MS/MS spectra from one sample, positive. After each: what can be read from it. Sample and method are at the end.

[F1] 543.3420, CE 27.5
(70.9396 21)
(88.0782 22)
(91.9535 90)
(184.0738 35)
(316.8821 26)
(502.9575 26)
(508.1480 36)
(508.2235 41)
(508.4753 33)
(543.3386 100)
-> Not annotated. RT 356 s.

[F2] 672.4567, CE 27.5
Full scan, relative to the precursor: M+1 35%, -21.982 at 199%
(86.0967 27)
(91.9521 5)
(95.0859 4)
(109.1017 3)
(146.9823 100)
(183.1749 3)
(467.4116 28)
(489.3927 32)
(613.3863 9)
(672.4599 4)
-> Composition C34H68NNaO8P+; not identified further. Likely class: Glycerophospholipids. RT 352 s.
Fragment ions: 672.4599 precursor; 613.3863 C31H59NaO8P+; 146.9823 C2H5NaO4P+; 95.0859 C7H11+; 86.0967 C5H12N+

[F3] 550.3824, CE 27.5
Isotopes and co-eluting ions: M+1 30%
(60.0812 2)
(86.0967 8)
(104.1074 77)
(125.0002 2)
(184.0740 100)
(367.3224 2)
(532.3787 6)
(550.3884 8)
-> Composition C28H57NO7P+; not identified further. Likely class: Glycerophospholipids. RT 244 s.
Fragment ions: 550.3884 precursor; 532.3787 C28H55NO6P+; 184.0740 C5H15NO4P+; 104.1074 C5H14NO+; 86.0967 C5H12N+

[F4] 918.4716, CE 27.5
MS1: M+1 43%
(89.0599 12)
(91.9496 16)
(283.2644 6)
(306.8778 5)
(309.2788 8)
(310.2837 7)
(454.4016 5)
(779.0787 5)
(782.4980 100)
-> Unassigned. RT 346 s.

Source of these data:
Organism: Mus musculus
MS platform: Thermo Q Exactive Orbitrap
Treatment: dimethyl fumarate
Material: blood plasma
Medium: linoleic acid-enriched diet
Sample: diet: LA; chromatography: Reversed phase; Thermo Acclaim C30 (150 x 2.1mm,3um); sample source: Plasma
Dataset: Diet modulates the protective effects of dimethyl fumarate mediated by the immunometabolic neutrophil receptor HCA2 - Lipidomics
